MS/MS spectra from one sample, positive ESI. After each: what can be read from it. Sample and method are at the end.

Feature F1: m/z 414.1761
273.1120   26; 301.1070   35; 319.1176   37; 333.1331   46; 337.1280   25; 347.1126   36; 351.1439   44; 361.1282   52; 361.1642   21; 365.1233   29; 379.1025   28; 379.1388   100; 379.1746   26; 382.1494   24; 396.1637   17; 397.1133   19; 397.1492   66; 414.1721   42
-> Composition C19H28NO9+; not identified further. Confidence 0.99. Eluted at 287 s.
Peaks:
414.1721 = C19H28NO9+ precursor
397.1492 = C19H25O9+ (NH3 lost)
396.1637 = C19H26NO8+ (H2O lost)
382.1494 = C18H24NO8+ (CH4O lost)
379.1388 = C19H23O8+ (H2O + NH3 lost)
365.1233 = C18H21O8+ (CH7NO lost)
361.1282 = C19H21O7+ (2 H2O + NH3 lost)
351.1439 = C18H23O7+ (CH5NO2 lost)
347.1126 = C18H19O7+ (CH9NO2 lost)
337.1280 = C17H21O7+ (C2H7NO2 lost)
333.1331 = C18H21O6+ (CH7NO3 lost)
319.1176 = C17H19O6+ (C2H9NO3 lost)
301.1070 = C17H17O5+
273.1120 = C16H17O4+

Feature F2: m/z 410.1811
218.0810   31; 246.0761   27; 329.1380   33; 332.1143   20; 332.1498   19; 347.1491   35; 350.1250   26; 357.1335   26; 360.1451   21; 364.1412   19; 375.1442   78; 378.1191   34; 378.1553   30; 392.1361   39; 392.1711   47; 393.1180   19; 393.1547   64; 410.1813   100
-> Composition C20H28NO8+; not identified further. Confidence 0.97. Eluted at 296 s.
Peaks:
410.1813 = C20H28NO8+ precursor
393.1547 = C20H25O8+ (NH3 lost)
378.1553 = C19H24NO7+ (CH4O lost)
375.1442 = C20H23O7+ (H2O + NH3 lost)
357.1335 = C20H21O6+ (2 H2O + NH3 lost)
347.1491 = C19H23O6+ (CH5NO2 lost)
329.1380 = C19H21O5+ (CH7NO3 lost)
246.0761 = C13H12NO4+
218.0810 = C12H12NO3+

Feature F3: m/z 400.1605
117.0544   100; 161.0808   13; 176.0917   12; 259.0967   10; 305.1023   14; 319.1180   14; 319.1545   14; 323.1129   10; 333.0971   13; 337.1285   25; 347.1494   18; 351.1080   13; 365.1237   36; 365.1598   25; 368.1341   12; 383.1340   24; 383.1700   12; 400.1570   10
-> Likely formula C18H22O9 ([M+NH4]+, ion C18H26NO9+). Confidence 0.98. Eluted at 289 s.
Peaks:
400.1570 = C18H26NO9+ precursor
383.1340 = C18H23O9+ (NH3 lost)
368.1341 = C17H22NO8+ (CH4O lost)
337.1285 = C17H21O7+ (CH5NO2 lost)
333.0971 = C17H17O7+ (CH9NO2 lost)
323.1129 = C16H19O7+ (C2H7NO2 lost)
319.1180 = C17H19O6+ (CH7NO3 lost)
305.1023 = C16H17O6+ (C2H9NO3 lost)
259.0967 = C15H15O4+
176.0917 = C7H14NO4+
161.0808 = C7H13O4+
117.0544 = C5H9O3+

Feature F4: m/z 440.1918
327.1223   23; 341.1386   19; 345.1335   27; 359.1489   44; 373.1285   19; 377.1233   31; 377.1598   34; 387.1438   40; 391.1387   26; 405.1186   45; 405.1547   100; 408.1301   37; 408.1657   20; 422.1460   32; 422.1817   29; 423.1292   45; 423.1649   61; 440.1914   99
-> Composition C21H30NO9+; not identified further. Confidence 0.97. Eluted at 288 s.
Peaks:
440.1914 = C21H30NO9+ precursor
423.1649 = C21H27O9+ (NH3 lost)
408.1657 = C20H26NO8+ (CH4O lost)
405.1547 = C21H25O8+ (H2O + NH3 lost)
391.1387 = C20H23O8+ (CH7NO lost)
387.1438 = C21H23O7+ (2 H2O + NH3 lost)
377.1598 = C20H25O7+ (CH5NO2 lost)
377.1233 = C19H21O8+ (C2H9NO lost)
373.1285 = C20H21O7+ (CH9NO2 lost)
359.1489 = C20H23O6+ (CH7NO3 lost)
345.1335 = C19H21O6+ (C2H9NO3 lost)
341.1386 = C20H21O5+ (CH9NO4 lost)
327.1223 = C19H19O5+

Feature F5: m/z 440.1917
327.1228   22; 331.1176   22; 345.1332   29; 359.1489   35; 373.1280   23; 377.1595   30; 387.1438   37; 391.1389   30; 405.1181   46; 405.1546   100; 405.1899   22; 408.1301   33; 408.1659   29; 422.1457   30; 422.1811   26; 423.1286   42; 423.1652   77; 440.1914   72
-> Composition C21H30NO9+; not identified further. Confidence 0.97. Eluted at 295 s.
Peaks:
440.1914 = C21H30NO9+ precursor
423.1652 = C21H27O9+ (NH3 lost)
422.1811 = C21H28NO8+ (H2O lost)
408.1659 = C20H26NO8+ (CH4O lost)
405.1546 = C21H25O8+ (H2O + NH3 lost)
391.1389 = C20H23O8+ (CH7NO lost)
387.1438 = C21H23O7+ (2 H2O + NH3 lost)
377.1595 = C20H25O7+ (CH5NO2 lost)
373.1280 = C20H21O7+ (CH9NO2 lost)
359.1489 = C20H23O6+ (CH7NO3 lost)
345.1332 = C19H21O6+ (C2H9NO3 lost)
331.1176 = C18H19O6+
327.1228 = C19H19O5+

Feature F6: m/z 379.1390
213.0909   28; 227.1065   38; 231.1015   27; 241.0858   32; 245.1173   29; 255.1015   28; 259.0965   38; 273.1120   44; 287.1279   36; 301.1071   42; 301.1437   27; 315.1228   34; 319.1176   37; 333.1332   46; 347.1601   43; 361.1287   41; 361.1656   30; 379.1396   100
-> Composition C19H23O8+; not identified further. Confidence 1.00. Eluted at 298 s.
Peaks:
379.1396 = C19H23O8+ precursor
361.1287 = C19H21O7+ (H2O lost)
333.1332 = C18H21O6+ (CH2O2 lost)
319.1176 = C17H19O6+ (C2H4O2 lost)
315.1228 = C18H19O5+ (CH2O2 + H2O lost)
301.1437 = C18H21O4+ (CH2O4 lost)
301.1071 = C17H17O5+ (C2H6O3 lost)
287.1279 = C17H19O4+ (C2H4O4 lost)
273.1120 = C16H17O4+
259.0965 = C15H15O4+
255.1015 = C16H15O3+
245.1173 = C15H17O3+
241.0858 = C15H13O3+
231.1015 = C14H15O3+
227.1065 = C15H15O2+
213.0909 = C14H13O2+

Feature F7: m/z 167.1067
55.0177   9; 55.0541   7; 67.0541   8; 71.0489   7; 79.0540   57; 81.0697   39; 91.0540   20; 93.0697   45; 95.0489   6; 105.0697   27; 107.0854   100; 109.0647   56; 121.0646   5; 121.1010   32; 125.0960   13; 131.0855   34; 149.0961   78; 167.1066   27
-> Composition C10H15O2+; not identified further. May be an in-source fragment. Confidence 1.00. Eluted at 290 s.
Peaks:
167.1066 = C10H15O2+ precursor
149.0961 = C10H13O+ (H2O lost)
131.0855 = C10H11+ (2 H2O lost)
125.0960 = C8H13O+ (C2H2O lost)
121.1010 = C9H13+ (CH2O2 lost)
121.0646 = C8H9O+ (C2H6O lost)
109.0647 = C7H9O+ (C3H6O lost)
107.0854 = C8H11+ (C2H4O2 lost)
105.0697 = C8H9+ (C2H6O2 lost)
95.0489 = C6H7O+ (C4H8O lost)
93.0697 = C7H9+ (C3H6O2 lost)
91.0540 = C7H7+ (C3H8O2 lost)
81.0697 = C6H9+ (C4H6O2 lost)
79.0540 = C6H7+ (C4H8O2 lost)
71.0489 = C4H7O+ (C6H8O lost)
67.0541 = C5H7+
55.0541 = C4H7+
55.0177 = C3H3O+

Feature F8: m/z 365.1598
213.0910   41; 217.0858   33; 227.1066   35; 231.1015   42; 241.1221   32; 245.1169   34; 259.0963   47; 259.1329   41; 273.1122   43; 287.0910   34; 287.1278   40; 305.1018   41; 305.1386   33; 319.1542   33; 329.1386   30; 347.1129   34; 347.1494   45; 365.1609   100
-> Likely formula C19H24O7 ([M+H]+, ion C19H25O7+). Confidence 0.92. Eluted at 306 s.
Peaks:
365.1609 = C19H25O7+ precursor
347.1494 = C19H23O6+ (H2O lost)
329.1386 = C19H21O5+ (2 H2O lost)
319.1542 = C18H23O5+ (CH2O2 lost)
305.1386 = C17H21O5+ (C2H4O2 lost)
305.1018 = C16H17O6+ (C3H8O lost)
287.1278 = C17H19O4+ (C2H6O3 lost)
287.0910 = C16H15O5+ (C3H10O2 lost)
273.1122 = C16H17O4+ (C3H8O3 lost)
259.1329 = C16H19O3+
259.0963 = C15H15O4+
245.1169 = C15H17O3+
241.1221 = C16H17O2+
231.1015 = C14H15O3+
227.1066 = C15H15O2+
217.0858 = C13H13O3+
213.0910 = C14H13O2+

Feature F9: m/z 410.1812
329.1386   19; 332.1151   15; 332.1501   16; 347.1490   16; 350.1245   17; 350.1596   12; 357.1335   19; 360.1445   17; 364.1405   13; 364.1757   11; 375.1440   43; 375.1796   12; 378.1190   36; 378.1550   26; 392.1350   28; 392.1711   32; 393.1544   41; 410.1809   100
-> Composition C20H28NO8+; not identified further. Confidence 0.97. Eluted at 287 s.
Peaks:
410.1809 = C20H28NO8+ precursor
393.1544 = C20H25O8+ (NH3 lost)
378.1550 = C19H24NO7+ (CH4O lost)
375.1440 = C20H23O7+ (H2O + NH3 lost)
364.1757 = C19H26NO6+ (CH2O2 lost)
360.1445 = C19H22NO6+ (CH6O2 lost)
357.1335 = C20H21O6+ (2 H2O + NH3 lost)
350.1596 = C18H24NO6+ (C2H4O2 lost)
347.1490 = C19H23O6+ (CH5NO2 lost)
329.1386 = C19H21O5+ (CH7NO3 lost)

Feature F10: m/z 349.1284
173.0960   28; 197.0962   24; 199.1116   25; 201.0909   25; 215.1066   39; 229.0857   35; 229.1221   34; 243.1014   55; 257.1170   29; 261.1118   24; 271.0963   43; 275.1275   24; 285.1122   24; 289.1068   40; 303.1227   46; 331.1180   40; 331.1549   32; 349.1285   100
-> Composition C18H21O7+; not identified further. May be an in-source fragment. Confidence 1.00. Eluted at 290 s.
Peaks:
349.1285 = C18H21O7+ precursor
331.1180 = C18H19O6+ (H2O lost)
303.1227 = C17H19O5+ (CH2O2 lost)
289.1068 = C16H17O5+ (C2H4O2 lost)
285.1122 = C17H17O4+ (CH2O2 + H2O lost)
275.1275 = C16H19O4+ (C2H2O3 lost)
271.0963 = C16H15O4+ (C2H6O3 lost)
261.1118 = C15H17O4+ (C3H4O3 lost)
257.1170 = C16H17O3+ (C2H4O4 lost)
243.1014 = C15H15O3+
229.1221 = C15H17O2+
229.0857 = C14H13O3+
215.1066 = C14H15O2+
201.0909 = C13H13O2+
199.1116 = C14H15O+
197.0962 = C14H13O+
173.0960 = C12H13O+

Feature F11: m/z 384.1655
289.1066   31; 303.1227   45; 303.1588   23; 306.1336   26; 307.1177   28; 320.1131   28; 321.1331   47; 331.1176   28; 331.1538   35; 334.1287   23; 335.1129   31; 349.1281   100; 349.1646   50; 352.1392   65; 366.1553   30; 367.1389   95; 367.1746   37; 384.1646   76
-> Composition C18H26NO8+; not identified further. Confidence 1.00. Eluted at 303 s.
Peaks:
384.1646 = C18H26NO8+ precursor
367.1389 = C18H23O8+ (NH3 lost)
352.1392 = C17H22NO7+ (CH4O lost)
349.1281 = C18H21O7+ (H2O + NH3 lost)
335.1129 = C17H19O7+ (CH7NO lost)
334.1287 = C17H20NO6+ (CH6O2 lost)
331.1176 = C18H19O6+ (2 H2O + NH3 lost)
321.1331 = C17H21O6+ (CH5NO2 lost)
320.1131 = C16H18NO6+ (C2H8O2 lost)
307.1177 = C16H19O6+ (C2H7NO2 lost)
306.1336 = C16H20NO5+ (C2H6O3 lost)
303.1227 = C17H19O5+ (CH7NO3 lost)
289.1066 = C16H17O5+ (C2H9NO3 lost)

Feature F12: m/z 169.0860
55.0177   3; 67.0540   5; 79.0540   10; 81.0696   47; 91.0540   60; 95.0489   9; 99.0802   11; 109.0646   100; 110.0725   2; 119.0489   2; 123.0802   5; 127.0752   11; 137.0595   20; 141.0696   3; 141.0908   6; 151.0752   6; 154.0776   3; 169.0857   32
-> Composition C9H13O3+; not identified further. Confidence 1.00. Eluted at 302 s.
Peaks:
169.0857 = C9H13O3+ precursor
151.0752 = C9H11O2+ (H2O lost)
141.0908 = C8H13O2+ (CO lost)
137.0595 = C8H9O2+ (CH4O lost)
127.0752 = C7H11O2+ (C2H2O lost)
123.0802 = C8H11O+ (CH2O2 lost)
109.0646 = C7H9O+ (C2H4O2 lost)
99.0802 = C6H11O+ (C3H2O2 lost)
95.0489 = C6H7O+ (C3H6O2 lost)
91.0540 = C7H7+ (C2H6O3 lost)
81.0696 = C6H9+ (C3H4O3 lost)
79.0540 = C6H7+ (C3H6O3 lost)
67.0540 = C5H7+

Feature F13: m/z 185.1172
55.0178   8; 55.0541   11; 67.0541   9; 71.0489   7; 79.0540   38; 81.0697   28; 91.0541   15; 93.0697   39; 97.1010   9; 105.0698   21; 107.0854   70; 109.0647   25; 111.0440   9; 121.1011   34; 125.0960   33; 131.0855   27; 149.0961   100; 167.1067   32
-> Composition C10H17O3+; not identified further. Confidence 0.99. Eluted at 291 s.
Peaks:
167.1067 = C10H15O2+ (H2O lost)
149.0961 = C10H13O+ (2 H2O lost)
131.0855 = C10H11+ (3 H2O lost)
125.0960 = C8H13O+ (C2H4O2 lost)
121.1011 = C9H13+ (CH2O2 + H2O lost)
111.0440 = C6H7O2+ (C4H10O lost)
109.0647 = C7H9O+ (C3H8O2 lost)
107.0854 = C8H11+ (C2H6O3 lost)
105.0698 = C8H9+ (C2H8O3 lost)
97.1010 = C7H13+ (C3H4O3 lost)
93.0697 = C7H9+ (C3H8O3 lost)
91.0541 = C7H7+ (C3H10O3 lost)
81.0697 = C6H9+
79.0540 = C6H7+
71.0489 = C4H7O+
67.0541 = C5H7+
55.0541 = C4H7+
55.0178 = C3H3O+

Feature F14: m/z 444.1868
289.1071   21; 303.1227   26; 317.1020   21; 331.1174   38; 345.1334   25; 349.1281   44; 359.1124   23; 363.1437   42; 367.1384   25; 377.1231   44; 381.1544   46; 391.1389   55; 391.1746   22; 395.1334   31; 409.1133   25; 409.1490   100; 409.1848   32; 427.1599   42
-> Likely formula C20H26O10 ([M+NH4]+, ion C20H30NO10+). Confidence 0.98. Eluted at 304 s.
Peaks:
427.1599 = C20H27O10+ (NH3 lost)
409.1490 = C20H25O9+ (H2O + NH3 lost)
395.1334 = C19H23O9+ (CH7NO lost)
391.1389 = C20H23O8+ (2 H2O + NH3 lost)
381.1544 = C19H25O8+ (CH5NO2 lost)
377.1231 = C19H21O8+ (CH9NO2 lost)
367.1384 = C18H23O8+ (C2H7NO2 lost)
363.1437 = C19H23O7+ (CH7NO3 lost)
359.1124 = C19H19O7+ (CH11NO3 lost)
349.1281 = C18H21O7+ (C2H9NO3 lost)
345.1334 = C19H21O6+ (CH9NO4 lost)
331.1174 = C18H19O6+
317.1020 = C17H17O6+
303.1227 = C17H19O5+

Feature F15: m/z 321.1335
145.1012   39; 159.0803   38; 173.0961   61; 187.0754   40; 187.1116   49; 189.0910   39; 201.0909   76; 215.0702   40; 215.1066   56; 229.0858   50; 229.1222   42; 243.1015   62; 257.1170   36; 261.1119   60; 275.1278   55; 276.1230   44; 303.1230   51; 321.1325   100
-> Composition C17H21O6+; not identified further. Confidence 1.00. Eluted at 286 s.
Peaks:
321.1325 = C17H21O6+ precursor
303.1230 = C17H19O5+ (H2O lost)
275.1278 = C16H19O4+ (CH2O2 lost)
261.1119 = C15H17O4+ (C2H4O2 lost)
257.1170 = C16H17O3+ (CH2O2 + H2O lost)
243.1015 = C15H15O3+ (C2H6O3 lost)
229.1222 = C15H17O2+ (C2H4O4 lost)
229.0858 = C14H13O3+ (C3H8O3 lost)
215.1066 = C14H15O2+
215.0702 = C13H11O3+
201.0909 = C13H13O2+
189.0910 = C12H13O2+
187.1116 = C13H15O+
187.0754 = C12H11O2+
173.0961 = C12H13O+
159.0803 = C11H11O+
145.1012 = C11H13+

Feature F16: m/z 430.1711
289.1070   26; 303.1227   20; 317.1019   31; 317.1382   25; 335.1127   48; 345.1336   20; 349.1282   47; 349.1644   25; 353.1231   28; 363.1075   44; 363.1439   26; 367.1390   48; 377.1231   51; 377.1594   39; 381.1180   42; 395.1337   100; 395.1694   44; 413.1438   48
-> Likely formula C19H24O10 ([M+NH4]+, ion C19H28NO10+). Confidence 0.97. Eluted at 293 s.
Peaks:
413.1438 = C19H25O10+ (NH3 lost)
395.1337 = C19H23O9+ (H2O + NH3 lost)
381.1180 = C18H21O9+ (CH7NO lost)
377.1231 = C19H21O8+ (2 H2O + NH3 lost)
367.1390 = C18H23O8+ (CH5NO2 lost)
363.1075 = C18H19O8+ (CH9NO2 lost)
353.1231 = C17H21O8+ (C2H7NO2 lost)
349.1282 = C18H21O7+ (CH7NO3 lost)
335.1127 = C17H19O7+ (C2H9NO3 lost)
317.1382 = C18H21O5+
317.1019 = C17H17O6+
303.1227 = C17H19O5+
289.1070 = C16H17O5+

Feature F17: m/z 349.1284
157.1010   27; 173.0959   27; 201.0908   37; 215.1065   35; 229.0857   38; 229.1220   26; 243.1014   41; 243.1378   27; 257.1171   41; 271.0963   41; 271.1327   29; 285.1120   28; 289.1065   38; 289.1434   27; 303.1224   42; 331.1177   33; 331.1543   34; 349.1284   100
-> Composition C18H21O7+; not identified further. Confidence 1.00. Eluted at 304 s.
Peaks:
349.1284 = C18H21O7+ precursor
331.1177 = C18H19O6+ (H2O lost)
303.1224 = C17H19O5+ (CH2O2 lost)
289.1065 = C16H17O5+ (C2H4O2 lost)
285.1120 = C17H17O4+ (CH2O2 + H2O lost)
271.1327 = C17H19O3+ (CH2O4 lost)
271.0963 = C16H15O4+ (C2H6O3 lost)
257.1171 = C16H17O3+ (C2H4O4 lost)
243.1378 = C16H19O2+
243.1014 = C15H15O3+
229.1220 = C15H17O2+
229.0857 = C14H13O3+
215.1065 = C14H15O2+
201.0908 = C13H13O2+
173.0959 = C12H13O+
157.1010 = C12H13+

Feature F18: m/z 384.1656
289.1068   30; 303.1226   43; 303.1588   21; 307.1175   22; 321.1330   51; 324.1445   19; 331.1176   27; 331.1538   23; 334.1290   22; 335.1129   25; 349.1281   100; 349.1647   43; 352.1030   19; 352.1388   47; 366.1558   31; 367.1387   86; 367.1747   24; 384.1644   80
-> Composition C18H26NO8+; not identified further. Confidence 1.00. Eluted at 290 s.
Peaks:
384.1644 = C18H26NO8+ precursor
367.1387 = C18H23O8+ (NH3 lost)
352.1388 = C17H22NO7+ (CH4O lost)
349.1281 = C18H21O7+ (H2O + NH3 lost)
335.1129 = C17H19O7+ (CH7NO lost)
331.1176 = C18H19O6+ (2 H2O + NH3 lost)
324.1445 = C16H22NO6+ (C2H4O2 lost)
321.1330 = C17H21O6+ (CH5NO2 lost)
307.1175 = C16H19O6+ (C2H7NO2 lost)
303.1226 = C17H19O5+ (CH7NO3 lost)
289.1068 = C16H17O5+ (C2H9NO3 lost)

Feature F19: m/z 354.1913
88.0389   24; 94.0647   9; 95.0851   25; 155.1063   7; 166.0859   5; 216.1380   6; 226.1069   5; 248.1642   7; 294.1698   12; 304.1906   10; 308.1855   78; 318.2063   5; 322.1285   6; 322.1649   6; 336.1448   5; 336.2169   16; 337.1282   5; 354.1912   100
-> Composition C18H28NO6+; not identified further. Likely class: Carboxylic acids and derivatives. Confidence 0.99. Eluted at 291 s.
Peaks:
354.1912 = C18H28NO6+ precursor
322.1649 = C17H24NO5+ (CH4O lost)
308.1855 = C17H26NO4+ (CH2O2 lost)
294.1698 = C16H24NO4+ (C2H4O2 lost)
248.1642 = C15H22NO2+
226.1069 = C11H16NO4+
216.1380 = C14H18NO+
166.0859 = C9H12NO2+
155.1063 = C9H15O2+
95.0851 = C7H11+
94.0647 = C6H8N+
88.0389 = C3H6NO2+

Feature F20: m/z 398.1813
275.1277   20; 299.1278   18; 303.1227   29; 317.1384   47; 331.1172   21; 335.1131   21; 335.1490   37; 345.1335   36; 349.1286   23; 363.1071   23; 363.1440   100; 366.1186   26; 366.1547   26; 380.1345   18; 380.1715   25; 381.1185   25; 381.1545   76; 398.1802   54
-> Composition C19H28NO8+; not identified further. Confidence 1.00. Eluted at 299 s.
Peaks:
398.1802 = C19H28NO8+ precursor
381.1545 = C19H25O8+ (NH3 lost)
366.1547 = C18H24NO7+ (CH4O lost)
363.1440 = C19H23O7+ (H2O + NH3 lost)
349.1286 = C18H21O7+ (CH7NO lost)
345.1335 = C19H21O6+ (2 H2O + NH3 lost)
335.1490 = C18H23O6+ (CH5NO2 lost)
331.1172 = C18H19O6+ (CH9NO2 lost)
317.1384 = C18H21O5+ (CH7NO3 lost)
303.1227 = C17H19O5+ (C2H9NO3 lost)
299.1278 = C18H19O4+ (CH9NO4 lost)
275.1277 = C16H19O4+

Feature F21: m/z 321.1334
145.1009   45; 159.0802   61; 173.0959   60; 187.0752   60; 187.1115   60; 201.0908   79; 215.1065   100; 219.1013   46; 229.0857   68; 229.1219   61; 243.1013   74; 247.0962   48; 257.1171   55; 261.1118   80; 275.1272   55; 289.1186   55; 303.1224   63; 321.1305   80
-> Composition C17H21O6+; not identified further. Confidence 1.00. Eluted at 305 s.
Peaks:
321.1305 = C17H21O6+ precursor
303.1224 = C17H19O5+ (H2O lost)
275.1272 = C16H19O4+ (CH2O2 lost)
261.1118 = C15H17O4+ (C2H4O2 lost)
257.1171 = C16H17O3+ (CH2O2 + H2O lost)
247.0962 = C14H15O4+ (C3H6O2 lost)
243.1013 = C15H15O3+ (C2H6O3 lost)
229.1219 = C15H17O2+ (C2H4O4 lost)
229.0857 = C14H13O3+ (C3H8O3 lost)
219.1013 = C13H15O3+
215.1065 = C14H15O2+
201.0908 = C13H13O2+
187.1115 = C13H15O+
187.0752 = C12H11O2+
173.0959 = C12H13O+
159.0802 = C11H11O+
145.1009 = C11H13+

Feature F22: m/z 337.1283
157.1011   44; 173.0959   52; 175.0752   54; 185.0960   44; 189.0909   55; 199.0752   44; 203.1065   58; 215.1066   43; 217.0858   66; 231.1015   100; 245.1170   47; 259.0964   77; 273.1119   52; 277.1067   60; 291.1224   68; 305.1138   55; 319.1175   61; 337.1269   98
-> Composition C17H21O7+; not identified further. Confidence 0.99. Eluted at 287 s.
Peaks:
337.1269 = C17H21O7+ precursor
319.1175 = C17H19O6+ (H2O lost)
291.1224 = C16H19O5+ (CH2O2 lost)
277.1067 = C15H17O5+ (C2H4O2 lost)
273.1119 = C16H17O4+ (CH2O2 + H2O lost)
259.0964 = C15H15O4+ (C2H6O3 lost)
245.1170 = C15H17O3+ (C2H4O4 lost)
231.1015 = C14H15O3+
217.0858 = C13H13O3+
215.1066 = C14H15O2+
203.1065 = C13H15O2+
199.0752 = C13H11O2+
189.0909 = C12H13O2+
185.0960 = C13H13O+
175.0752 = C11H11O2+
173.0959 = C12H13O+
157.1011 = C12H13+

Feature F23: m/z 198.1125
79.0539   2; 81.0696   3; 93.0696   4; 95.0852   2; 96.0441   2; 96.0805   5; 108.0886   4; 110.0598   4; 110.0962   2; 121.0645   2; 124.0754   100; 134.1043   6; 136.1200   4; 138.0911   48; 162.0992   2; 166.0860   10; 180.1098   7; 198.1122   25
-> Likely formula C10H15NO3 ([M+H]+, ion C10H16NO3+). Confidence 0.71. Eluted at 292 s.
Peaks:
198.1122 = C10H16NO3+ precursor
166.0860 = C9H12NO2+ (CH4O lost)
138.0911 = C8H12NO+ (C2H4O2 lost)
124.0754 = C7H10NO+ (C3H6O2 lost)
110.0598 = C6H8NO+ (C4H8O2 lost)
96.0805 = C6H10N+

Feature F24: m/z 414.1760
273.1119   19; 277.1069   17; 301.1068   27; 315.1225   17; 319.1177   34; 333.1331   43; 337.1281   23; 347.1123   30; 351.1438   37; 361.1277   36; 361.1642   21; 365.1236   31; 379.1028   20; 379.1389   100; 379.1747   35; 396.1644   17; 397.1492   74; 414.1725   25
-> Composition C19H28NO9+; not identified further. Confidence 1.00. Eluted at 294 s.
Peaks:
414.1725 = C19H28NO9+ precursor
397.1492 = C19H25O9+ (NH3 lost)
396.1644 = C19H26NO8+ (H2O lost)
379.1389 = C19H23O8+ (H2O + NH3 lost)
365.1236 = C18H21O8+ (CH7NO lost)
361.1277 = C19H21O7+ (2 H2O + NH3 lost)
351.1438 = C18H23O7+ (CH5NO2 lost)
347.1123 = C18H19O7+ (CH9NO2 lost)
337.1281 = C17H21O7+ (C2H7NO2 lost)
333.1331 = C18H21O6+ (CH7NO3 lost)
319.1177 = C17H19O6+ (C2H9NO3 lost)
315.1225 = C18H19O5+ (CH9NO4 lost)
301.1068 = C17H17O5+
277.1069 = C15H17O5+
273.1119 = C16H17O4+

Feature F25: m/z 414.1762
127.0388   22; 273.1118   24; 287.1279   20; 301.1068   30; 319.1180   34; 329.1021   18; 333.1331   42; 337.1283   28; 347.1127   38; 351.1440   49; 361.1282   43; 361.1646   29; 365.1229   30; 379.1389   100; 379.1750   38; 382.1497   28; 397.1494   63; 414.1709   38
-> Composition C19H28NO9+; not identified further. Confidence 1.00. Eluted at 300 s.
Peaks:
414.1709 = C19H28NO9+ precursor
397.1494 = C19H25O9+ (NH3 lost)
382.1497 = C18H24NO8+ (CH4O lost)
379.1389 = C19H23O8+ (H2O + NH3 lost)
365.1229 = C18H21O8+ (CH7NO lost)
361.1282 = C19H21O7+ (2 H2O + NH3 lost)
351.1440 = C18H23O7+ (CH5NO2 lost)
347.1127 = C18H19O7+ (CH9NO2 lost)
337.1283 = C17H21O7+ (C2H7NO2 lost)
333.1331 = C18H21O6+ (CH7NO3 lost)
329.1021 = C18H17O6+ (CH11NO3 lost)
319.1180 = C17H19O6+ (C2H9NO3 lost)
301.1068 = C17H17O5+
287.1279 = C17H19O4+
273.1118 = C16H17O4+
127.0388 = C6H7O3+

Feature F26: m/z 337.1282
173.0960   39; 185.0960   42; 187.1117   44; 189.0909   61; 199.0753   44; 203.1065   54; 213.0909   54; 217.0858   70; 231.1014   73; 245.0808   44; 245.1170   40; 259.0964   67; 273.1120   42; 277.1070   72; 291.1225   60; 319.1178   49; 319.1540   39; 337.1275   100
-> Composition C17H21O7+; not identified further. Confidence 0.99. Eluted at 296 s.
Peaks:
337.1275 = C17H21O7+ precursor
319.1178 = C17H19O6+ (H2O lost)
291.1225 = C16H19O5+ (CH2O2 lost)
277.1070 = C15H17O5+ (C2H4O2 lost)
273.1120 = C16H17O4+ (CH2O2 + H2O lost)
259.0964 = C15H15O4+ (C2H6O3 lost)
245.1170 = C15H17O3+ (C2H4O4 lost)
245.0808 = C14H13O4+ (C3H8O3 lost)
231.1014 = C14H15O3+
217.0858 = C13H13O3+
213.0909 = C14H13O2+
203.1065 = C13H15O2+
199.0753 = C13H11O2+
189.0909 = C12H13O2+
187.1117 = C13H15O+
185.0960 = C13H13O+
173.0960 = C12H13O+

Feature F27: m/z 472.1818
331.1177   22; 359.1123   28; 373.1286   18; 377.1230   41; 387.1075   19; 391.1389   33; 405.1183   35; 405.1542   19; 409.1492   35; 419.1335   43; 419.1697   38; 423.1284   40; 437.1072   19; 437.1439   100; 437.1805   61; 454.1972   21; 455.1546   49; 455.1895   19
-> Likely formula C21H26O11 ([M+NH4]+, ion C21H30NO11+). Confidence 0.99. Eluted at 285 s.
Peaks:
455.1546 = C21H27O11+ (NH3 lost)
437.1439 = C21H25O10+ (H2O + NH3 lost)
423.1284 = C20H23O10+ (CH7NO lost)
419.1335 = C21H23O9+ (2 H2O + NH3 lost)
409.1492 = C20H25O9+ (CH5NO2 lost)
405.1183 = C20H21O9+ (CH9NO2 lost)
391.1389 = C20H23O8+ (CH7NO3 lost)
387.1075 = C20H19O8+ (CH11NO3 lost)
377.1230 = C19H21O8+ (C2H9NO3 lost)
373.1286 = C20H21O7+ (CH9NO4 lost)
359.1123 = C19H19O7+
331.1177 = C18H19O6+

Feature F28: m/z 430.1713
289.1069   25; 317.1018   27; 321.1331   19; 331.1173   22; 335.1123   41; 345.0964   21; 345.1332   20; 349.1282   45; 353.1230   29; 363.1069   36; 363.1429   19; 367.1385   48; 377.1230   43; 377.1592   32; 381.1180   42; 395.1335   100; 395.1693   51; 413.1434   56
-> Likely formula C19H24O10 ([M+NH4]+, ion C19H28NO10+). Confidence 0.98. Eluted at 286 s.
Peaks:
413.1434 = C19H25O10+ (NH3 lost)
395.1335 = C19H23O9+ (H2O + NH3 lost)
381.1180 = C18H21O9+ (CH7NO lost)
377.1230 = C19H21O8+ (2 H2O + NH3 lost)
367.1385 = C18H23O8+ (CH5NO2 lost)
363.1069 = C18H19O8+ (CH9NO2 lost)
353.1230 = C17H21O8+ (C2H7NO2 lost)
349.1282 = C18H21O7+ (CH7NO3 lost)
345.0964 = C18H17O7+ (CH11NO3 lost)
335.1123 = C17H19O7+ (C2H9NO3 lost)
331.1173 = C18H19O6+ (CH9NO4 lost)
321.1331 = C17H21O6+
317.1018 = C17H17O6+
289.1069 = C16H17O5+

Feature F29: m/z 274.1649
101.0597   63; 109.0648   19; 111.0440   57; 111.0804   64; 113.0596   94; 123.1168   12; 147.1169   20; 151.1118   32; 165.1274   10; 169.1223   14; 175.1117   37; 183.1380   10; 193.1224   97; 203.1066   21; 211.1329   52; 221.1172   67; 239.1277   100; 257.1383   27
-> Composition C13H24NO5+; not identified further. Confidence 1.00. Eluted at 296 s.
Peaks:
257.1383 = C13H21O5+ (NH3 lost)
239.1277 = C13H19O4+ (H2O + NH3 lost)
221.1172 = C13H17O3+ (2 H2O + NH3 lost)
211.1329 = C12H19O3+ (CH5NO2 lost)
203.1066 = C13H15O2+ (H9NO3 lost)
193.1224 = C12H17O2+ (CH7NO3 lost)
183.1380 = C11H19O2+ (C2H5NO3 lost)
175.1117 = C12H15O+ (CH9NO4 lost)
169.1223 = C10H17O2+
165.1274 = C11H17O+
151.1118 = C10H15O+
147.1169 = C11H15+
123.1168 = C9H15+
113.0596 = C6H9O2+
111.0804 = C7H11O+
111.0440 = C6H7O2+
109.0648 = C7H9O+
101.0597 = C5H9O2+

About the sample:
Acquired on: Orbitrap Fusion Lumos
Material: algal extract mixed with marine dissolved organic matter
Method: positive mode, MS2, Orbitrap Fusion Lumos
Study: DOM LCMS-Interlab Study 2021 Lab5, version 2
